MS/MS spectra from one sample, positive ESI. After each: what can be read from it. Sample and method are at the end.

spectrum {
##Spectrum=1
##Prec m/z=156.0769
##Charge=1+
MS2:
peak 83.061 I=68 C4H7N2+ (*Cc1cnc[nH]1)
peak 93.045 I=49 C5H5N2+
peak 95.060 I=69 C5H7N2+
peak 110.071 I=999 C5H8N3+ histidine immonium
peak 156.077 I=113 precursor
}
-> histidine, C6H9N3O2, [M+H]+, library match (level 2). SMILES OC(=O)C(N)Cc1cnc[nH]1. Class: Organic acids and derivatives > Carboxylic acids and derivatives. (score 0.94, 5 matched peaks). Observed at 1.3 min.

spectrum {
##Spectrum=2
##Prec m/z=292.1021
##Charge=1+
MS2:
peak 81.034 I=114 C5H5O+
peak 84.045 I=753 C4H6NO+
peak 85.029 I=276 C4H5O2+
peak 87.032 I=164
peak 96.044 I=132 C5H6NO+
peak 97.028 I=999 C5H5O2+
peak 98.060 I=107 C5H8NO+
peak 99.044 I=62 C5H7O2+
peak 102.055 I=278 C4H8NO2+
peak 109.028 I=66 C6H5O2+
peak 112.039 I=146 C5H6NO2+
peak 114.055 I=486 C5H8NO2+
peak 126.055 I=147 C6H8NO2+
peak 127.039 I=270 C6H7O3+
peak 130.050 I=491 C5H8NO3+
peak 134.060 I=223 C8H8NO+
peak 136.075 I=70 C8H10NO+
peak 142.050 I=293 C6H8NO3+
peak 143.058 I=147
peak 144.066 I=52 C6H10NO3+
peak 148.060 I=570 C5H10NO4+
peak 160.060 I=259 C6H10NO4+
peak 161.068 I=147
peak 162.055 I=205 C9H8NO2+
peak 164.071 I=85 C9H10NO2+
peak 180.066 I=251 C9H10NO3+
peak 192.065 I=131 C10H10NO3+
peak 208.061 I=370 C10H10NO4+
peak 210.076 I=103 C10H12NO4+
peak 226.071 I=973 C10H12NO5+
peak 228.087 I=125 C10H14NO5+
peak 238.071 I=100 C11H12NO5+
peak 246.097 I=364 C10H16NO6+
peak 256.081 I=98 C11H14NO6+
peak 274.092 I=760 C11H16NO7+
peak 292.102 I=925 precursor
}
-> Composition C11H18NO8+; not identified further. Likely class: Carboxylic acids and derivatives. Observed at 1.4 min.

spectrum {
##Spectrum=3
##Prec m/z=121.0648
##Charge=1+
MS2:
peak 91.054 I=355 C7H7+
peak 93.070 I=461 C7H9+
peak 95.049 I=292 C6H7O+
peak 103.054 I=476 C8H7+
peak 105.045 I=42
peak 121.065 I=999 precursor
}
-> Composition C8H9O+; not identified further. May be an in-source fragment. Observed at 1.4 min.

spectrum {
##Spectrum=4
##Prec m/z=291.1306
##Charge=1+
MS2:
peak 70.065 I=387 C4H8N+
peak 71.049 I=77 C4H7O+
peak 81.034 I=116 C5H5O+
peak 84.045 I=346 C4H6NO+
peak 85.029 I=69 C4H5O2+
peak 97.029 I=288 C5H5O2+
peak 102.055 I=71 C4H8NO2+
peak 112.087 I=117 C5H10N3+
peak 114.055 I=89 C5H8NO2+
peak 115.087 I=122 C5H11N2O+
peak 116.071 I=223 C5H10NO2+
peak 130.050 I=386 C5H8NO3+
peak 134.003 I=76
peak 134.060 I=80 C8H8NO+
peak 142.050 I=64 C6H8NO3+
peak 144.066 I=139 C6H10NO3+
peak 145.069 I=116
peak 148.061 I=67 C5H10NO4+
peak 158.092 I=119 C6H12N3O2+
peak 162.055 I=87 C9H8NO2+
peak 175.119 I=554 C6H15N4O2+
peak 176.013 I=135
peak 180.065 I=70 C9H10NO3+
peak 185.014 I=105
peak 194.023 I=231
peak 199.029 I=136
peak 208.061 I=337
peak 213.087 I=66 C9H13N2O4+
peak 225.087 I=275
peak 226.071 I=178
peak 231.019 I=70
peak 232.081 I=146 C9H14NO6+
peak 245.035 I=238
peak 273.107 I=140
peak 274.091 I=116
peak 291.130 I=999 precursor
}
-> C10H19N4O6+; most likely C10H18N4O6 as [M+H]+. No structure assigned. Likely class: Carboxylic acids and derivatives. Observed at 1.4 min.
Possible structures for C10H18N4O6 [M+H]+ (probability): N=C(N)NCCCC(NC(=O)CC(O)C(=O)O)C(=O)O: 20% | N2-(3-Carboxy-2-hydroxy-1-oxopropyl)arginine, N=C(N)NCCCC(NC(=O)C(O)CC(=O)O)C(=O)O: 5% | Argininosuccinic acid, N=C(NCCCC(N)C(=O)O)NC(CC(=O)O)C(=O)O: 3% | other: 72%

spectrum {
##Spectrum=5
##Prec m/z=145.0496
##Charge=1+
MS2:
peak 71.050 I=264 C4H7O+
peak 81.034 I=90 C5H5O+
peak 85.029 I=77 C4H5O2+
peak 99.044 I=999 C5H7O2+
peak 127.039 I=215 C6H7O3+
peak 145.050 I=163 precursor
}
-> Composition C6H9O4+; not identified further. Observed at 1.5 min.

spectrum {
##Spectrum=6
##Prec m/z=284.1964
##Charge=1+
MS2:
peak 81.045 I=435 C4H5N2+
peak 95.060 I=143 C5H7N2+
peak 107.060 I=280 C6H7N2+
peak 124.087 I=396 C6H10N3+
peak 125.071 I=398 C6H9N2O+
peak 142.098 I=304 C6H12N3O+
peak 152.057 I=280
peak 155.043 I=63
peak 248.176 I=121 C14H22N3O+
peak 266.186 I=999 C14H24N3O2+
peak 284.197 I=684 precursor
}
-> C14H26N3O3+; most likely C14H25N3O3 as [M+H]+. No structure assigned. Observed at 1.5 min.
Possible structures for C14H25N3O3 [M+H]+ (probability): CCCCCC(O)CC(=O)NC(CO)Cc1cnc[nH]1 (in silico): 7% | CCC(O)CCCCC(=O)NC(CO)Cc1cnc[nH]1 (in silico): 3% | O=C(CCCCCCCO)NC(CO)Cc1cnc[nH]1 (in silico): 3% | other: 87%

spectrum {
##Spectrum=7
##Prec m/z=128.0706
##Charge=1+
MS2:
peak 80.050 I=51 C5H6N+
peak 82.037 I=55
peak 82.065 I=669 C5H8N+
peak 83.049 I=45 C5H7O+
peak 83.060 I=47
peak 84.045 I=31 C4H6NO+
peak 86.060 I=43 C4H8NO+
peak 100.024 I=64
peak 100.047 I=47
peak 100.076 I=175 C5H10NO+
peak 105.003 I=78
peak 110.032 I=111
peak 110.060 I=199 C6H8NO+
peak 111.044 I=32 C6H7O2+
peak 118.035 I=27
peak 128.071 I=999 precursor
}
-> Composition C6H10NO2+; not identified further. Observed at 1.4 min.

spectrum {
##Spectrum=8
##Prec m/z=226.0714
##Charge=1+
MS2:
peak 70.065 I=37 C4H8N+
peak 81.034 I=349 C5H5O+
peak 83.060 I=83
peak 84.045 I=414 C4H6NO+
peak 85.028 I=72 C4H5O2+
peak 87.044 I=66 C4H7O2+
peak 94.065 I=102 C6H8N+
peak 95.060 I=64
peak 96.044 I=120 C5H6NO+
peak 97.028 I=763 C5H5O2+
peak 98.060 I=68 C5H8NO+
peak 106.065 I=207 C7H8N+
peak 110.071 I=694
peak 111.044 I=68 C6H7O2+
peak 111.055 I=76
peak 122.060 I=60 C7H8NO+
peak 124.075 I=100 C7H10NO+
peak 130.050 I=200 C5H8NO3+
peak 134.060 I=592 C8H8NO+
peak 136.075 I=91 C8H10NO+
peak 148.075 I=120 C9H10NO+
peak 150.055 I=38 C8H8NO2+
peak 152.070 I=216 C8H10NO2+
peak 156.077 I=437
peak 162.055 I=347 C9H8NO2+
peak 162.091 I=82
peak 164.071 I=61 C9H10NO2+
peak 166.086 I=86
peak 168.065 I=65 C8H10NO3+
peak 178.086 I=64
peak 180.065 I=575 C9H10NO3+
peak 180.101 I=151
peak 190.086 I=63
peak 208.060 I=397 C10H10NO4+
peak 208.097 I=198
peak 226.071 I=999 precursor
}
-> Composition C10H12NO5+; not identified further. Likely class: Carboxylic acids and derivatives. Observed at 1.4 min.
Possible structures for C10H13NO6 [M+H-H2O]+ (probability): O=C(O)CCC(NC(O)c1ccco1)C(=O)O (in silico): 15% | other: 85%

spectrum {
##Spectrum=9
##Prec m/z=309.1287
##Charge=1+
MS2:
peak 76.022 I=52
peak 81.034 I=231 C5H5O+
peak 84.045 I=405 C4H6NO+
peak 85.029 I=113 C4H5O2+
peak 96.044 I=92 C5H6NO+
peak 97.028 I=518 C5H5O2+
peak 102.055 I=67 C4H8NO2+
peak 109.028 I=53 C6H5O2+
peak 111.044 I=60 C6H7O2+
peak 114.055 I=109 C5H8NO2+
peak 126.055 I=80 C6H8NO2+
peak 127.039 I=56 C6H7O3+
peak 130.050 I=999 C5H8NO3+
peak 134.060 I=121 C8H8NO+
peak 136.076 I=64 C8H10NO+
peak 142.050 I=103 C6H8NO3+
peak 144.066 I=55 C6H10NO3+
peak 147.077 I=103 C5H11N2O3+
peak 157.061 I=72 C6H9N2O3+
peak 158.996 I=51
peak 162.055 I=167 C9H8NO2+
peak 164.071 I=87 C9H10NO2+
peak 180.066 I=106 C9H10NO3+
peak 192.065 I=151 C10H10NO3+
peak 196.061 I=77 C9H10NO4+
peak 208.061 I=816 C10H10NO4+
peak 209.092 I=76 C10H13N2O3+
peak 225.087 I=954 C10H13N2O4+
peak 226.071 I=82 C10H12NO5+
peak 237.087 I=83 C11H13N2O4+
peak 238.071 I=168 C11H12NO5+
peak 255.097 I=100 C11H15N2O5+
peak 256.082 I=144 C11H14NO6+
peak 273.108 I=801 C11H17N2O6+
peak 291.118 I=400 C11H19N2O7+
peak 309.129 I=107 precursor
}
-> C11H21N2O8+; most likely C11H20N2O8 as [M+H]+. No structure assigned. Likely class: Carboxylic acids and derivatives. Observed at 1.3 min.
Possible structures for C11H20N2O8 [M+H]+ (probability): NC(=O)CCC(NCC(=O)C(O)C(O)C(O)CO)C(=O)O: 45% | NC(=O)CCC(NC(C=O)C(O)C(O)C(O)CO)C(=O)O (in silico): 3% | other: 52%

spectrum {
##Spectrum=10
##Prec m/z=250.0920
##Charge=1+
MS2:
peak 70.065 I=113 C4H8N+
peak 72.081 I=102 C4H10N+
peak 84.045 I=999 C4H6NO+
peak 85.029 I=368 C4H5O2+
peak 86.060 I=86 C4H8NO+
peak 87.044 I=88 C4H7O2+
peak 96.044 I=185 C5H6NO+
peak 98.060 I=515 C5H8NO+
peak 102.055 I=324 C4H8NO2+
peak 103.039 I=156 C4H7O3+
peak 112.076 I=112 C6H10NO+
peak 114.055 I=519 C5H8NO2+
peak 119.016 I=77
peak 120.066 I=77 C4H10NO3+
peak 126.055 I=806 C6H8NO2+
peak 130.050 I=552 C5H8NO3+
peak 138.055 I=77 C7H8NO2+
peak 140.071 I=326 C7H10NO2+
peak 142.050 I=389 C6H8NO3+
peak 144.066 I=165 C6H10NO3+
peak 148.061 I=902 C5H10NO4+
peak 150.055 I=185 C8H8NO2+
peak 160.061 I=312 C6H10NO4+
peak 162.055 I=249
peak 168.066 I=325 C8H10NO3+
peak 172.060 I=195 C7H10NO4+
peak 184.061 I=102 C8H10NO4+
peak 186.022 I=85
peak 186.076 I=369 C8H12NO4+
peak 190.071 I=298 C7H12NO5+
peak 196.061 I=120 C9H10NO4+
peak 204.087 I=667 C8H14NO5+
peak 205.105 I=98
peak 214.071 I=331 C9H12NO5+
peak 232.081 I=70 C9H14NO6+
peak 250.091 I=849 precursor
}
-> C9H16NO7+; most likely C9H15NO7 as [M+H]+. No structure assigned. Likely class: Carboxylic acids and derivatives. Observed at 1.4 min.
Possible structures for C9H15NO7 [M+H]+ (probability): O=C(O)CCC(NCCC(O)C(=O)O)C(=O)O (in silico): 15% | CC(N=CC1(O)OCC(O)C(O)C1O)C(=O)O: 3% | O=C(O)CCC(NCC(O)CC(=O)O)C(=O)O (in silico): 3% | other: 79%

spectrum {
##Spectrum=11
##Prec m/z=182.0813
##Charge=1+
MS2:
peak 91.054 I=202 C7H7+
peak 95.049 I=80 C6H7O+
peak 119.049 I=333 C8H7O+
peak 123.044 I=465 C7H7O2+
peak 136.076 I=999 C8H10NO+
peak 147.044 I=191 C9H7O2+
peak 164.071 I=47 C9H10NO2+
peak 165.055 I=293 C9H9O3+
peak 182.081 I=193 precursor
}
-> Composition C9H12NO3+; not identified further. Likely class: Carboxylic acids and derivatives. Observed at 1.4 min.

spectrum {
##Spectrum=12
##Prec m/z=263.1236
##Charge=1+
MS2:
peak 74.024 I=50 C2H4NO2+
peak 84.045 I=219 C4H6NO+
peak 85.048 I=62
peak 87.055 I=114 C3H7N2O+
peak 88.039 I=171 C3H6NO2+
peak 88.059 I=56
peak 98.060 I=552 C5H8NO+
peak 102.055 I=145 C4H8NO2+
peak 130.050 I=150 C5H8NO3+
peak 132.066 I=68 C5H10NO3+
peak 133.061 I=175 C4H9N2O3+
peak 134.065 I=122
peak 136.039 I=123 C7H6NO2+
peak 144.066 I=999 C6H10NO3+
peak 148.061 I=122 C5H10NO4+
peak 157.097 I=110 C7H13N2O2+
peak 182.045 I=44 C8H8NO4+
peak 185.056 I=69 C7H9N2O4+
peak 199.108 I=85 C9H15N2O3+
peak 203.103 I=228 C8H15N2O4+
peak 228.050 I=52
peak 245.113 I=61 C10H17N2O5+
peak 263.124 I=366 precursor
}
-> C10H19N2O6+; most likely C10H18N2O6 as [M+H]+. No structure assigned. Likely class: Carboxylic acids and derivatives. Observed at 1.5 min.

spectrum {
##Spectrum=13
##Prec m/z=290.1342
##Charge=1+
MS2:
peak 84.045 I=800 C4H6NO+
peak 101.071 I=51 C4H9N2O+
peak 116.071 I=73 C5H10NO2+
peak 130.050 I=54 C5H8NO3+
peak 144.066 I=999 C6H10NO3+
peak 161.092 I=446 C6H13N2O3+
}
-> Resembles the [M+H]+ spectrum of Glu-Gln (NC(=O)CCC(NC(=O)C(N)CCC(=O)O)C(=O)O, m/z 276.1190); the precursor differs by +CH2. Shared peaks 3, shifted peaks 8. Likely C11H19N3O6, observed as [M+H]+. Likely change: one more CH2 (methylated form or homolog). Observed at 1.4 min.

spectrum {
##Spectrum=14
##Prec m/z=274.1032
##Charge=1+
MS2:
peak 70.029 I=40 C3H4NO+
peak 107.060 I=44 C6H7N2+
peak 125.071 I=382 C6H9N2O+
peak 145.061 I=68 C5H9N2O3+
peak 153.066 I=99 C7H9N2O2+
peak 169.061 I=680 C7H9N2O3+
peak 171.077 I=299 C7H11N2O3+
peak 181.061 I=107 C8H9N2O3+
peak 199.072 I=999 C8H11N2O4+
peak 274.103 I=433 precursor
}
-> C10H16N3O6+; most likely C10H15N3O6 as [M+H]+. No structure assigned. Likely class: Carboxylic acids and derivatives. Observed at 1.5 min.

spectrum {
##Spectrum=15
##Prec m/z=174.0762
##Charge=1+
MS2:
peak 86.060 I=212 C4H8NO+
peak 114.055 I=999 C5H8NO2+
peak 128.071 I=282 C6H10NO2+
peak 174.076 I=161 precursor
}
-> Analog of N-acetyl-dl-glutamic acid (CC(=O)NC(CCC(=O)O)C(=O)O); mass difference -15.9949, -O. (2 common, 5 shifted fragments) Ion C7H12NO4+, neutral C7H11NO4. Suggests one oxygen fewer (a deoxy form). The link is tentative. Observed at 1.5 min.

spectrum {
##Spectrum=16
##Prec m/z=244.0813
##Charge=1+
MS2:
peak 81.034 I=649 C5H5O+
peak 84.045 I=247 C4H6NO+
peak 85.029 I=152 C4H5O2+
peak 96.045 I=48 C5H6NO+
peak 97.028 I=856 C5H5O2+
peak 106.065 I=79 C7H8N+
peak 112.051 I=118
peak 114.055 I=110 C5H8NO2+
peak 122.060 I=49 C7H8NO+
peak 130.050 I=147 C5H8NO3+
peak 134.060 I=433 C8H8NO+
peak 136.076 I=87 C8H10NO+
peak 150.055 I=40 C8H8NO2+
peak 152.071 I=104 C8H10NO2+
peak 162.055 I=264 C9H8NO2+
peak 164.071 I=81 C9H10NO2+
peak 180.066 I=999 C9H10NO3+
peak 196.060 I=122 C9H10NO4+
peak 198.113 I=47
peak 208.061 I=95 C10H10NO4+
peak 226.071 I=336 C10H12NO5+
peak 226.106 I=81
peak 244.080 I=170 precursor
}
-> Composition C10H14NO6+; not identified further. Likely class: Carboxylic acids and derivatives. Observed at 1.4 min.

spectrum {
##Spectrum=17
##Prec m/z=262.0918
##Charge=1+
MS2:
peak 81.034 I=459 C5H5O+
peak 84.045 I=462 C4H6NO+
peak 85.029 I=220 C4H5O2+
peak 87.032 I=306
peak 96.044 I=139 C5H6NO+
peak 97.028 I=751 C5H5O2+
peak 98.060 I=99 C5H8NO+
peak 102.055 I=142 C4H8NO2+
peak 106.065 I=41 C7H8N+
peak 114.055 I=179 C5H8NO2+
peak 115.039 I=45 C5H7O3+
peak 126.055 I=93 C6H8NO2+
peak 130.050 I=205 C5H8NO3+
peak 131.058 I=338
peak 134.060 I=303 C8H8NO+
peak 136.076 I=93 C8H10NO+
peak 142.050 I=66 C6H8NO3+
peak 148.061 I=44 C5H10NO4+
peak 152.071 I=89 C8H10NO2+
peak 162.055 I=239 C9H8NO2+
peak 164.071 I=77 C9H10NO2+
peak 180.066 I=999 C9H10NO3+
peak 198.076 I=168 C9H12NO4+
peak 208.061 I=117 C10H10NO4+
peak 216.087 I=331 C9H14NO5+
peak 226.071 I=496 C10H12NO5+
peak 234.097 I=42 C9H16NO6+
peak 244.082 I=419 C10H14NO6+
peak 262.092 I=401 precursor
}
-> Composition C10H16NO7+; not identified further. Observed at 1.4 min.

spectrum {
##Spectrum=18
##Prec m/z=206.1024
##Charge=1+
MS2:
peak 76.076 I=45 C3H10NO+
peak 81.034 I=136 C5H5O+
peak 84.045 I=999 C4H6NO+
peak 85.029 I=130 C4H5O2+
peak 96.081 I=781 C6H10N+
peak 102.055 I=61 C4H8NO2+
peak 108.044 I=52 C6H6NO+
peak 124.076 I=613 C7H10NO+
peak 142.086 I=852 C7H12NO2+
peak 160.097 I=847 C7H14NO3+
peak 170.081 I=735 C8H12NO3+
peak 188.092 I=164 C8H14NO4+
peak 206.102 I=575 precursor
}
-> C8H16NO5+; most likely C8H15NO5 as [M+H]+. No structure assigned. Likely class: Carboxylic acids and derivatives. Observed at 1.5 min.

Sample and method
Organism: Solanum lycopersicum
Mass spectrometer: Q Exactive
Sample metadata: extract: methanol-water (1:1); method: Scherzo column, positive ESI, Q Exactive; material: Mesocarp
Dataset: Tomato Endophyte Positive Mode
Keywords: Tomato, Endophyte
